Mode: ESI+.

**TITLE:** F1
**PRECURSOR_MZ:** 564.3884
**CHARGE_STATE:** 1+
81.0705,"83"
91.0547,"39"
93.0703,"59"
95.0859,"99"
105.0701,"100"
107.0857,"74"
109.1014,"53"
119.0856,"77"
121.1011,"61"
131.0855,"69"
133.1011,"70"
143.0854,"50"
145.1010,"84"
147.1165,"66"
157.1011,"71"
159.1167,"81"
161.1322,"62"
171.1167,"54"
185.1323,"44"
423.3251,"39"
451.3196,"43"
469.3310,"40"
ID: Ion C32H54NO7+, likely [M+NH4]+ of C32H50O7; structure open. (p = 0.96). Collision energy 27.5.
Annotated peaks: 81.0705: C6H9+ | 91.0547: C7H7+ | 93.0703: C7H9+ | 95.0859: C7H11+ | 105.0701: C8H9+ | 107.0857: C8H11+ | 109.1014: C8H13+ | 119.0856: C9H11+ | 121.1011: C9H13+ | 131.0855: C10H11+ | 133.1011: C10H13+ | 143.0854: C11H11+ | 145.1010: C11H13+ | 147.1165: C11H15+ | 157.1011: C12H13+ | 159.1167: C12H15+ | 161.1322: C12H17+ | 171.1167: C13H15+ | 185.1323: C14H17+ | 423.3251: C29H43O2+ (loss of C3H11NO5) | 451.3196: C30H43O3+ (loss of C2H11NO4) | 469.3310: C30H45O4+ (loss of C2H9NO3)

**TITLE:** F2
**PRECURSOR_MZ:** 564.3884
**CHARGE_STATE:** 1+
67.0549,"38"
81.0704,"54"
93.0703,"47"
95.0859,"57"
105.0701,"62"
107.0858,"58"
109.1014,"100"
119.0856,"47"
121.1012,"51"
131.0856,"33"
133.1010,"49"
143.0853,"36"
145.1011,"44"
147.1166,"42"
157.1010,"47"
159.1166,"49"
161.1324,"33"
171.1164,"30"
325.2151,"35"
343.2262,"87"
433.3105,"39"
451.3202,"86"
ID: Ion C32H54NO7+, likely [M+NH4]+ of C32H50O7; structure open. (p = 0.95). Collision energy 27.5.
Annotated peaks: 67.0549: C5H7+ | 81.0704: C6H9+ | 93.0703: C7H9+ | 95.0859: C7H11+ | 105.0701: C8H9+ | 107.0858: C8H11+ | 109.1014: C8H13+ | 119.0856: C9H11+ | 121.1012: C9H13+ | 131.0856: C10H11+ | 133.1010: C10H13+ | 143.0853: C11H11+ | 145.1011: C11H13+ | 147.1166: C11H15+ | 157.1010: C12H13+ | 159.1166: C12H15+ | 161.1324: C12H17+ | 171.1164: C13H15+ | 343.2262: C22H31O3+ | 433.3105: C30H41O2+ (loss of C2H13NO5) | 451.3202: C30H43O3+ (loss of C2H11NO4)

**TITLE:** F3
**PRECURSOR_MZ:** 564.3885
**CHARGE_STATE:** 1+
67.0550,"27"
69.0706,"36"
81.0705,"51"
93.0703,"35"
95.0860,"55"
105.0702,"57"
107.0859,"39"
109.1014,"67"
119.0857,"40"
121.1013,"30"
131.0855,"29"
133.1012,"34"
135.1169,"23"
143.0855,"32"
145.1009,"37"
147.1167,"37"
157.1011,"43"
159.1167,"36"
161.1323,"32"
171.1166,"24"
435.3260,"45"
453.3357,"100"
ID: Ion C32H54NO7+, likely [M+NH4]+ of C32H50O7; structure open. (p = 0.94). Collision energy 27.5.
Annotated peaks: 67.0550: C5H7+ | 69.0706: C5H9+ | 81.0705: C6H9+ | 93.0703: C7H9+ | 95.0860: C7H11+ | 105.0702: C8H9+ | 107.0859: C8H11+ | 109.1014: C8H13+ | 119.0857: C9H11+ | 121.1013: C9H13+ | 131.0855: C10H11+ | 133.1012: C10H13+ | 135.1169: C10H15+ | 143.0855: C11H11+ | 145.1009: C11H13+ | 147.1167: C11H15+ | 157.1011: C12H13+ | 159.1167: C12H15+ | 161.1323: C12H17+ | 171.1166: C13H15+ | 435.3260: C30H43O2+ (loss of C2H11NO5) | 453.3357: C30H45O3+ (loss of C2H9NO4)

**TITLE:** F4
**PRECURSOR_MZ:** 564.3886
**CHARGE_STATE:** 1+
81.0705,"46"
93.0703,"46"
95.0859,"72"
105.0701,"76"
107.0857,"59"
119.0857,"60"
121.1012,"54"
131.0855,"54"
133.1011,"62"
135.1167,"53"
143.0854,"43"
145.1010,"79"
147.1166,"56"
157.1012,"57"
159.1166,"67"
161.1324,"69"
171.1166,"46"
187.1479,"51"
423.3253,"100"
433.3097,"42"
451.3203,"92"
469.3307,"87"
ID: Ion C32H54NO7+, likely [M+NH4]+ of C32H50O7; structure open. (p = 0.98). Collision energy 27.5.
Annotated peaks: 81.0705: C6H9+ | 93.0703: C7H9+ | 95.0859: C7H11+ | 105.0701: C8H9+ | 107.0857: C8H11+ | 119.0857: C9H11+ | 121.1012: C9H13+ | 131.0855: C10H11+ | 133.1011: C10H13+ | 135.1167: C10H15+ | 143.0854: C11H11+ | 145.1010: C11H13+ | 147.1166: C11H15+ | 157.1012: C12H13+ | 159.1166: C12H15+ | 161.1324: C12H17+ | 171.1166: C13H15+ | 187.1479: C14H19+ | 423.3253: C29H43O2+ (loss of C3H11NO5) | 433.3097: C30H41O2+ (loss of C2H13NO5) | 451.3203: C30H43O3+ (loss of C2H11NO4) | 469.3307: C30H45O4+ (loss of C2H9NO3)
Ranked candidates for C32H50O7 [M+NH4]+: CC(=O)OC1CC2C(C)(C(=O)O)C(O)CCC23CC32CCC3(C)C(C(C)CCC(=O)C(C)(C)O)CCC3(C)C12 (in silico) 0.11 | other 0.89

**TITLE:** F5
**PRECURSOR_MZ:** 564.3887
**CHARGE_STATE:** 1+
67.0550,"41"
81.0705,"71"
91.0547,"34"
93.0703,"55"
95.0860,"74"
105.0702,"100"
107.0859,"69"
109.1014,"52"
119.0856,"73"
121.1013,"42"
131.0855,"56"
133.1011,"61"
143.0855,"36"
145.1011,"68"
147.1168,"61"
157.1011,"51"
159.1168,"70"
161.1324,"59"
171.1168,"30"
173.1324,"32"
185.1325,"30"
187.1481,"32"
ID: Ion C32H54NO7+, likely [M+NH4]+ of C32H50O7; structure open. (p = 0.96). Collision energy 27.5.
Annotated peaks: 67.0550: C5H7+ | 81.0705: C6H9+ | 91.0547: C7H7+ | 93.0703: C7H9+ | 95.0860: C7H11+ | 105.0702: C8H9+ | 107.0859: C8H11+ | 109.1014: C8H13+ | 119.0856: C9H11+ | 121.1013: C9H13+ | 131.0855: C10H11+ | 133.1011: C10H13+ | 143.0855: C11H11+ | 145.1011: C11H13+ | 147.1168: C11H15+ | 157.1011: C12H13+ | 159.1168: C12H15+ | 161.1324: C12H17+ | 171.1168: C13H15+ | 173.1324: C13H17+ | 185.1325: C14H17+ | 187.1481: C14H19+

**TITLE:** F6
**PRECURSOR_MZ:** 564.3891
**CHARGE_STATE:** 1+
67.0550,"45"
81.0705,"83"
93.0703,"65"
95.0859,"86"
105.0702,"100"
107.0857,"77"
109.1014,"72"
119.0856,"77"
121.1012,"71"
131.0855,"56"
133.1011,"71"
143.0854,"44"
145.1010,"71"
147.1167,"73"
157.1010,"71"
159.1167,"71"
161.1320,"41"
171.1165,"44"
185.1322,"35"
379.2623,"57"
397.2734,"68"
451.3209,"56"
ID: Ion C32H54NO7+, likely [M+NH4]+ of C32H50O7; structure open. (p = 0.96). Collision energy 27.5.
Annotated peaks: 67.0550: C5H7+ | 81.0705: C6H9+ | 93.0703: C7H9+ | 95.0859: C7H11+ | 105.0702: C8H9+ | 107.0857: C8H11+ | 109.1014: C8H13+ | 119.0856: C9H11+ | 121.1012: C9H13+ | 131.0855: C10H11+ | 133.1011: C10H13+ | 143.0854: C11H11+ | 145.1010: C11H13+ | 147.1167: C11H15+ | 157.1010: C12H13+ | 159.1167: C12H15+ | 161.1320: C12H17+ | 171.1165: C13H15+ | 185.1322: C14H17+ | 451.3209: C30H43O3+ (loss of C2H11NO4)

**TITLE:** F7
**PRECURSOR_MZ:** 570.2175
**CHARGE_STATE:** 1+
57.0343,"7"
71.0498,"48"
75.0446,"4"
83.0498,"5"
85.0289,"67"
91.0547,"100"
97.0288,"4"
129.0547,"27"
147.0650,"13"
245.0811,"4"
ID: Ion C26H36NO13+, likely [M+NH4]+ of C26H32O13; structure open. (p = 0.99). Collision energy 27.5.
Annotated peaks: 57.0343: C3H5O+ | 71.0498: C4H7O+ | 75.0446: C3H7O2+ | 83.0498: C5H7O+ | 85.0289: C4H5O2+ | 91.0547: C7H7+ | 97.0288: C5H5O2+ | 129.0547: C6H9O3+ | 147.0650: C6H11O4+ | 245.0811: C14H13O4+
Ranked candidates for C26H32O13 [M+NH4]+: benzyl 2-neohesperidosyloxy-6-hydroxybenzoate, CC1OC(OC2C(Oc3cccc(O)c3C(=O)OCc3ccccc3)OC(CO)C(O)C2O)C(O)C(O)C1O 0.07 | CC1OC(OCC2OC(Oc3ccc(C(=O)OCc4ccccc4)c(O)c3)C(O)C(O)C2O)C(O)C(O)C1O (in silico) 0.04 | CC1OC(OC2C(O)C(CO)OC(Oc3cccc(O)c3C(=O)OCc3ccccc3)C2O)C(O)C(O)C1O 0.03 | CC1OC(OCC2OC(Oc3ccc(O)cc3C(=O)OCc3ccccc3)C(O)C(O)C2O)C(O)C(O)C1O (in silico) 0.03 | other 0.83

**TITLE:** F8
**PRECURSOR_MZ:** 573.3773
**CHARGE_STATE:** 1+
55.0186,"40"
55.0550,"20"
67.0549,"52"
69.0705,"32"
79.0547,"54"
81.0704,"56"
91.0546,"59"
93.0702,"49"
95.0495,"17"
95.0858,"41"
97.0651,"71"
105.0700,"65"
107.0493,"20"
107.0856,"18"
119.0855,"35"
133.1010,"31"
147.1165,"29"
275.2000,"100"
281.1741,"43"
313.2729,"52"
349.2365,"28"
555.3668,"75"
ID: Ion formula C34H53O7+; adduct and structure open. (p = 0.95). Collision energy 27.5.
Annotated peaks: 55.0186: C3H3O+ | 55.0550: C4H7+ | 67.0549: C5H7+ | 69.0705: C5H9+ | 79.0547: C6H7+ | 81.0704: C6H9+ | 91.0546: C7H7+ | 93.0702: C7H9+ | 95.0495: C6H7O+ | 95.0858: C7H11+ | 97.0651: C6H9O+ | 105.0700: C8H9+ | 107.0493: C7H7O+ | 107.0856: C8H11+ | 119.0855: C9H11+ | 133.1010: C10H13+ | 147.1165: C11H15+ | 275.2000: C18H27O2+ | 281.1741: C16H25O4+ | 313.2729: C19H37O3+ | 349.2365: C21H33O4+ | 555.3668: C34H51O6+ (loss of H2O)

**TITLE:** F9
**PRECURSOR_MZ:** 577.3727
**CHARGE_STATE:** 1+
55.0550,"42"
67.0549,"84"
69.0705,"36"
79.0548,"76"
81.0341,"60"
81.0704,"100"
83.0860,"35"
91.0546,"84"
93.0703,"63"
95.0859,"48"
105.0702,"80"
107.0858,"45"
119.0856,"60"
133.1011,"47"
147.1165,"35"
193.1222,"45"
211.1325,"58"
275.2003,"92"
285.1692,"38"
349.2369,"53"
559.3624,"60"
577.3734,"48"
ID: Ion formula C33H53O8+; adduct and structure open. (p = 0.96). Collision energy 27.5.
Annotated peaks: 55.0550: C4H7+ | 67.0549: C5H7+ | 69.0705: C5H9+ | 79.0548: C6H7+ | 81.0341: C5H5O+ | 81.0704: C6H9+ | 83.0860: C6H11+ | 91.0546: C7H7+ | 93.0703: C7H9+ | 95.0859: C7H11+ | 105.0702: C8H9+ | 107.0858: C8H11+ | 119.0856: C9H11+ | 133.1011: C10H13+ | 147.1165: C11H15+ | 193.1222: C12H17O2+ | 211.1325: C12H19O3+ | 275.2003: C18H27O2+ | 285.1692: C15H25O5+ | 349.2369: C21H33O4+ | 559.3624: C33H51O7+ (loss of H2O) | 577.3734: C33H53O8+ (precursor)

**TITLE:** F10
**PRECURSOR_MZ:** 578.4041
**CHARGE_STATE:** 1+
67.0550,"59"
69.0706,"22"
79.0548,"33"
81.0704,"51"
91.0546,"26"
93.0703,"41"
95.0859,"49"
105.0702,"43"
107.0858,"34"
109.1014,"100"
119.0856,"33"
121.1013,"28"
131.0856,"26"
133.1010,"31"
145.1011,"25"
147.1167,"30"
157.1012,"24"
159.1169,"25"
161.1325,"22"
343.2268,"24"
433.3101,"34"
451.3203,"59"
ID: Ion C33H56NO7+, likely [M+NH4]+ of C33H52O7; structure open. (p = 0.94). Collision energy 27.5.
Annotated peaks: 67.0550: C5H7+ | 69.0706: C5H9+ | 79.0548: C6H7+ | 81.0704: C6H9+ | 91.0546: C7H7+ | 93.0703: C7H9+ | 95.0859: C7H11+ | 105.0702: C8H9+ | 107.0858: C8H11+ | 109.1014: C8H13+ | 119.0856: C9H11+ | 121.1013: C9H13+ | 131.0856: C10H11+ | 133.1010: C10H13+ | 145.1011: C11H13+ | 147.1167: C11H15+ | 157.1012: C12H13+ | 159.1169: C12H15+ | 161.1325: C12H17+ | 343.2268: C22H31O3+ | 433.3101: C30H41O2+ (loss of C3H15NO5) | 451.3203: C30H43O3+ (loss of C3H13NO4)

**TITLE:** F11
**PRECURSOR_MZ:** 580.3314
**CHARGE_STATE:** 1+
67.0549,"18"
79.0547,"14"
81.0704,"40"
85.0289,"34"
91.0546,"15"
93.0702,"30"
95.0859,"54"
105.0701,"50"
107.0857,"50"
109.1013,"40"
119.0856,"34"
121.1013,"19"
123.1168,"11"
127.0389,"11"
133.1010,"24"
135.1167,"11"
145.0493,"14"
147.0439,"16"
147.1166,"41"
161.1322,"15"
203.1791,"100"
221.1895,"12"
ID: Ion C27H50NO12+, likely [M+NH4]+ of C27H46O12; structure open. (p = 0.98). Collision energy 27.5.
Annotated peaks: 67.0549: C5H7+ | 79.0547: C6H7+ | 81.0704: C6H9+ | 85.0289: C4H5O2+ | 91.0546: C7H7+ | 93.0702: C7H9+ | 95.0859: C7H11+ | 105.0701: C8H9+ | 107.0857: C8H11+ | 109.1013: C8H13+ | 119.0856: C9H11+ | 121.1013: C9H13+ | 123.1168: C9H15+ | 127.0389: C6H7O3+ | 133.1010: C10H13+ | 135.1167: C10H15+ | 145.0493: C6H9O4+ | 147.0439: C9H7O2+ | 147.1166: C11H15+ | 161.1322: C12H17+ | 203.1791: C15H23+ | 221.1895: C15H25O+

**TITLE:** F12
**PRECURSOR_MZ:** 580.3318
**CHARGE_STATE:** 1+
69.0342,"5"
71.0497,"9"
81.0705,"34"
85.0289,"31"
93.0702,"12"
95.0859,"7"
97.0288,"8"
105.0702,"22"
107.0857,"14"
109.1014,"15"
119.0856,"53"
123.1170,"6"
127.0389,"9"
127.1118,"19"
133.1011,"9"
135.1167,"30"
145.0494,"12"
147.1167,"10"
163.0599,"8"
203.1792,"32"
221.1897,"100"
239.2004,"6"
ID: Ion C27H50NO12+, likely [M+NH4]+ of C27H46O12; structure open. (p = 0.94). Collision energy 27.5.
Annotated peaks: 69.0342: C4H5O+ | 71.0497: C4H7O+ | 81.0705: C6H9+ | 85.0289: C4H5O2+ | 93.0702: C7H9+ | 95.0859: C7H11+ | 97.0288: C5H5O2+ | 105.0702: C8H9+ | 107.0857: C8H11+ | 109.1014: C8H13+ | 119.0856: C9H11+ | 123.1170: C9H15+ | 127.0389: C6H7O3+ | 127.1118: C8H15O+ | 133.1011: C10H13+ | 135.1167: C10H15+ | 145.0494: C6H9O4+ | 147.1167: C11H15+ | 163.0599: C6H11O5+ | 203.1792: C15H23+ | 221.1897: C15H25O+ | 239.2004: C15H27O2+

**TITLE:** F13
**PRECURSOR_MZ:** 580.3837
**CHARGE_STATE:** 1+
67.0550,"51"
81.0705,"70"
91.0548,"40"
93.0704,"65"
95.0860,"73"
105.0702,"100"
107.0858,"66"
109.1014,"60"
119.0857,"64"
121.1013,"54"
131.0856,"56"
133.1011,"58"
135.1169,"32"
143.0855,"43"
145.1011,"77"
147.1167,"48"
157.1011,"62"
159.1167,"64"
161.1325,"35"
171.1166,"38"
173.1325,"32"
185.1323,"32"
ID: Ion C32H54NO8+, likely [M+NH4]+ of C32H50O8; structure open. (p = 0.98). Collision energy 27.5.
Annotated peaks: 67.0550: C5H7+ | 81.0705: C6H9+ | 91.0548: C7H7+ | 93.0704: C7H9+ | 95.0860: C7H11+ | 105.0702: C8H9+ | 107.0858: C8H11+ | 109.1014: C8H13+ | 119.0857: C9H11+ | 121.1013: C9H13+ | 131.0856: C10H11+ | 133.1011: C10H13+ | 135.1169: C10H15+ | 143.0855: C11H11+ | 145.1011: C11H13+ | 147.1167: C11H15+ | 157.1011: C12H13+ | 159.1167: C12H15+ | 161.1325: C12H17+ | 171.1166: C13H15+ | 173.1325: C13H17+ | 185.1323: C14H17+

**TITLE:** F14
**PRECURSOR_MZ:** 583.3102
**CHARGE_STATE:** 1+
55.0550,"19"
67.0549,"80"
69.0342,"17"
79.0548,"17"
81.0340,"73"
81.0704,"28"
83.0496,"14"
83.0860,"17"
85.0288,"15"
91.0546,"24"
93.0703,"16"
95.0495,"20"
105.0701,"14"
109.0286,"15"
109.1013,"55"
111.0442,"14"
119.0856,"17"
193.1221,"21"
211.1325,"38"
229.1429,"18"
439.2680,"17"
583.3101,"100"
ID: Ion formula C30H47O11+; adduct and structure open. (p = 0.99). Collision energy 27.5.
Annotated peaks: 55.0550: C4H7+ | 67.0549: C5H7+ | 69.0342: C4H5O+ | 79.0548: C6H7+ | 81.0340: C5H5O+ | 81.0704: C6H9+ | 83.0496: C5H7O+ | 83.0860: C6H11+ | 85.0288: C4H5O2+ | 91.0546: C7H7+ | 93.0703: C7H9+ | 95.0495: C6H7O+ | 105.0701: C8H9+ | 109.0286: C6H5O2+ | 109.1013: C8H13+ | 111.0442: C6H7O2+ | 119.0856: C9H11+ | 193.1221: C12H17O2+ | 211.1325: C12H19O3+ | 229.1429: C12H21O4+ | 439.2680: C24H39O7+ (loss of C6H8O4) | 583.3101: C30H47O11+ (precursor)

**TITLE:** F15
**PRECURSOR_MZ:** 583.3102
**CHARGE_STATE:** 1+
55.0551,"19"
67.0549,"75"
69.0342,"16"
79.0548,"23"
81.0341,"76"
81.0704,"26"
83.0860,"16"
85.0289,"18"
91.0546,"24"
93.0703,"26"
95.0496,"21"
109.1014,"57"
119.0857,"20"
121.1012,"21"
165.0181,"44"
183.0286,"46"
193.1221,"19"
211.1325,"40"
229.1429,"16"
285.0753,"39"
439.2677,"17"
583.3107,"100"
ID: Ion formula C30H47O11+; adduct and structure open. (p = 0.99). Collision energy 27.5.
Annotated peaks: 55.0551: C4H7+ | 67.0549: C5H7+ | 69.0342: C4H5O+ | 79.0548: C6H7+ | 81.0341: C5H5O+ | 81.0704: C6H9+ | 83.0860: C6H11+ | 85.0289: C4H5O2+ | 91.0546: C7H7+ | 93.0703: C7H9+ | 95.0496: C6H7O+ | 109.1014: C8H13+ | 119.0857: C9H11+ | 121.1012: C9H13+ | 165.0181: C8H5O4+ | 183.0286: C8H7O5+ | 193.1221: C12H17O2+ | 211.1325: C12H19O3+ | 229.1429: C12H21O4+ | 285.0753: C16H13O5+ | 439.2677: C24H39O7+ (loss of C6H8O4) | 583.3107: C30H47O11+ (precursor)

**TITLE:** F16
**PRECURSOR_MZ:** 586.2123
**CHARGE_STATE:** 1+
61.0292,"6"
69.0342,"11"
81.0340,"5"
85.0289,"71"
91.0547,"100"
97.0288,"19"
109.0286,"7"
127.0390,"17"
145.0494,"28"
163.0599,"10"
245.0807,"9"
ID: Ion C26H36NO14+, likely [M+NH4]+ of C26H32O14; structure open. (p = 0.99). Collision energy 27.5.
Annotated peaks: 61.0292: C2H5O2+ | 69.0342: C4H5O+ | 81.0340: C5H5O+ | 85.0289: C4H5O2+ | 91.0547: C7H7+ | 97.0288: C5H5O2+ | 109.0286: C6H5O2+ | 127.0390: C6H7O3+ | 145.0494: C6H9O4+ | 163.0599: C6H11O5+ | 245.0807: C14H13O4+

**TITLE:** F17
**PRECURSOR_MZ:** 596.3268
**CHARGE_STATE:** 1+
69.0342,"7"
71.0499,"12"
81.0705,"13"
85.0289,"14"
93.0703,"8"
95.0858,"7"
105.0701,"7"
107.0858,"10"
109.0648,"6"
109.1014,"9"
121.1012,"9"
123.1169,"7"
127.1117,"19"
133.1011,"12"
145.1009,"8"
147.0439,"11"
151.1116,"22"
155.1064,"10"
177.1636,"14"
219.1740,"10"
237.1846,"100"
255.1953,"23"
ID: Ion C27H50NO13+, likely [M+NH4]+ of C27H46O13; structure open. (p = 0.97). Collision energy 27.5.
Annotated peaks: 69.0342: C4H5O+ | 71.0499: C4H7O+ | 81.0705: C6H9+ | 85.0289: C4H5O2+ | 93.0703: C7H9+ | 95.0858: C7H11+ | 105.0701: C8H9+ | 107.0858: C8H11+ | 109.0648: C7H9O+ | 109.1014: C8H13+ | 121.1012: C9H13+ | 123.1169: C9H15+ | 127.1117: C8H15O+ | 133.1011: C10H13+ | 145.1009: C11H13+ | 147.0439: C9H7O2+ | 151.1116: C10H15O+ | 155.1064: C9H15O2+ | 177.1636: C13H21+ | 219.1740: C15H23O+ | 237.1846: C15H25O2+ | 255.1953: C15H27O3+

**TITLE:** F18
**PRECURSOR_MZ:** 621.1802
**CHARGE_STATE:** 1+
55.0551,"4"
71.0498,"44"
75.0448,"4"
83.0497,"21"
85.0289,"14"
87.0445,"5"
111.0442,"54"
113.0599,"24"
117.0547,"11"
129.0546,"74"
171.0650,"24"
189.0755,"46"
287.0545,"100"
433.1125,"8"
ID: Ion C29H33O15+, likely [M+H]+ of C29H32O15; structure open. (p = 0.96). Collision energy 27.5.
Annotated peaks: 55.0551: C4H7+ | 71.0498: C4H7O+ | 75.0448: C3H7O2+ | 83.0497: C5H7O+ | 85.0289: C4H5O2+ | 87.0445: C4H7O2+ | 111.0442: C6H7O2+ | 113.0599: C6H9O2+ | 117.0547: C5H9O3+ | 129.0546: C6H9O3+ | 171.0650: C8H11O4+ | 189.0755: C8H13O5+ | 287.0545: C15H11O6+ | 433.1125: C21H21O10+ (loss of C8H12O5)

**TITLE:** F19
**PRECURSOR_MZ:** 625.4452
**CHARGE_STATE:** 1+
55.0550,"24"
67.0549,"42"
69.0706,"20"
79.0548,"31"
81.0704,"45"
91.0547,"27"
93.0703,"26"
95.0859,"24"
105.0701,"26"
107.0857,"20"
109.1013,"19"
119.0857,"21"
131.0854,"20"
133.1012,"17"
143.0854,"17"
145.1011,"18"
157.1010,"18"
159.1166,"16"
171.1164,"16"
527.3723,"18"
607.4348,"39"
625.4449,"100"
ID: Ion formula probably C39H61O6+. (p = 0.81). Collision energy 27.5.
Annotated peaks: 55.0550: C4H7+ | 67.0549: C5H7+ | 69.0706: C5H9+ | 79.0548: C6H7+ | 81.0704: C6H9+ | 91.0547: C7H7+ | 93.0703: C7H9+ | 95.0859: C7H11+ | 105.0701: C8H9+ | 107.0857: C8H11+ | 109.1013: C8H13+ | 119.0857: C9H11+ | 131.0854: C10H11+ | 133.1012: C10H13+ | 143.0854: C11H11+ | 145.1011: C11H13+ | 157.1010: C12H13+ | 159.1166: C12H15+ | 171.1164: C13H15+ | 527.3723: C33H51O5+ (loss of C6H10O) | 607.4348: C39H59O5+ (loss of H2O) | 625.4449: C39H61O6+ (precursor)

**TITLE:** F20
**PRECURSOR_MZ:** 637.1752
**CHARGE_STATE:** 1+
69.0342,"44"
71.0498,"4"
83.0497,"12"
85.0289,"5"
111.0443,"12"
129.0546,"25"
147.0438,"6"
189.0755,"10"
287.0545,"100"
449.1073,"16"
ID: Ion C29H33O16+, likely [M+H]+ of C29H32O16; structure open. (p = 0.99). Collision energy 27.5.
Annotated peaks: 69.0342: C4H5O+ | 71.0498: C4H7O+ | 83.0497: C5H7O+ | 85.0289: C4H5O2+ | 111.0443: C6H7O2+ | 129.0546: C6H9O3+ | 147.0438: C9H7O2+ | 189.0755: C8H13O5+ | 287.0545: C15H11O6+ | 449.1073: C21H21O11+ (loss of C8H12O5)
